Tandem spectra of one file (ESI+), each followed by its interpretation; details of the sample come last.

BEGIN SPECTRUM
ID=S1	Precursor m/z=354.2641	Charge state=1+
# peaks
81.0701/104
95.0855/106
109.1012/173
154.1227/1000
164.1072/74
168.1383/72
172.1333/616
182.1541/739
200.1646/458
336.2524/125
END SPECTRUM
Composition C20H36NO4+; not identified further. Estimated probability 1.00. Retention 9.2 min.
Peak assignments: 81.0701 = C6H9+; 95.0855 = C7H11+; 109.1012 = C8H13+; 154.1227 = C9H16NO+; 164.1072 = C10H14NO+ loss of C10H22O3; 168.1383 = C10H18NO+ loss of C10H18O3; 172.1333 = C9H18NO2+ loss of C11H18O2; 182.1541 = C11H20NO+ loss of C9H16O3; 200.1646 = C11H22NO2+ loss of C9H14O2

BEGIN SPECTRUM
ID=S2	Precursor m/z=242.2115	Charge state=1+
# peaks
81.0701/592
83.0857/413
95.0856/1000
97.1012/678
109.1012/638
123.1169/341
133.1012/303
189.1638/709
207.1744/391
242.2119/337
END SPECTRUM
Composition C14H28NO2+; not identified further. Estimated probability 1.00. Retention 9.2 min.
Peak assignments: 81.0701 = C6H9+ loss of C8H19NO2; 83.0857 = C6H11+ loss of C8H17NO2; 95.0856 = C7H11+ loss of C7H17NO2; 97.1012 = C7H13+ loss of C7H15NO2; 109.1012 = C8H13+ loss of C6H15NO2; 123.1169 = C9H15+ loss of C5H13NO2; 133.1012 = C10H13+ loss of C4H15NO2; 189.1638 = C14H21+ loss of 2 H2O + NH3; 207.1744 = C14H23O+ loss of H2O + NH3; 242.2119 = C14H28NO2+ (precursor)

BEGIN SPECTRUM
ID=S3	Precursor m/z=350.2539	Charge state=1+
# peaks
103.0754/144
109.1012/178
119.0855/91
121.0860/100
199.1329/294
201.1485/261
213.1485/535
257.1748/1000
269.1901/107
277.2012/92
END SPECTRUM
Likely formula C17H32O6 ([M+NH4]+, ion C17H36NO6+). Estimated probability 0.90. Retention 9.2 min.
Peak assignments: 103.0754 = C5H11O2+; 109.1012 = C8H13+; 119.0855 = C9H11+; 201.1485 = C11H21O3+ loss of C6H15NO3; 257.1748 = C14H25O4+ loss of C3H11NO2; 277.2012 = C14H29O5+ loss of C3H7NO

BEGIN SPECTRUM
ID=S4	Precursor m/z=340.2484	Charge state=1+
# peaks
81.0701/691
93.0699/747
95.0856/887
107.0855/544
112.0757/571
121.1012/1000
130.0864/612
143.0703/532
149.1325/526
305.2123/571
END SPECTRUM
Composition C19H34NO4+; not identified further. Estimated probability 0.99. Retention 9.3 min.
Peak assignments: 81.0701 = C6H9+; 93.0699 = C7H9+; 95.0856 = C7H11+; 107.0855 = C8H11+; 143.0703 = C7H11O3+ loss of C12H23NO; 149.1325 = C11H17+ loss of C8H17NO4

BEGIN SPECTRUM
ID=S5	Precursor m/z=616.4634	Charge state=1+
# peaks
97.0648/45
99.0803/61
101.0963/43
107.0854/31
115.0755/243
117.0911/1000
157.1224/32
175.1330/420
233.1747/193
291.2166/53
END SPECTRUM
PPG (10), CC(O)COC(C)COC(C)COC(C)COC(C)COC(C)COC(C)COC(C)COC(C)COC(C)CO or a close isomer (C30H62O11, [M+NH4]+). Estimated probability 0.94. Retention 9.3 min.
Peak assignments: 97.0648 = C6H9O+; 99.0803 = C6H11O+; 101.0963 = C6H13O+; 115.0755 = C6H11O2+; 117.0911 = C6H13O2+; 175.1330 = C9H19O3+; 233.1747 = C12H25O4+; 291.2166 = C15H31O5+
Structure candidates for C30H62O11 [M+NH4]+, most likely first: 47% PPG (10), CC(O)COC(C)COC(C)COC(C)COC(C)COC(C)COC(C)COC(C)COC(C)COC(C)CO; 10% CC(O)COC(C)COC(C)COC(C)COC(C)COCC(C)OCC(C)OCC(C)OCC(C)OCC(C)O; 43% other

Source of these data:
Source given for the study: environmental samples
Mass spectrometer: Q Exactive
Study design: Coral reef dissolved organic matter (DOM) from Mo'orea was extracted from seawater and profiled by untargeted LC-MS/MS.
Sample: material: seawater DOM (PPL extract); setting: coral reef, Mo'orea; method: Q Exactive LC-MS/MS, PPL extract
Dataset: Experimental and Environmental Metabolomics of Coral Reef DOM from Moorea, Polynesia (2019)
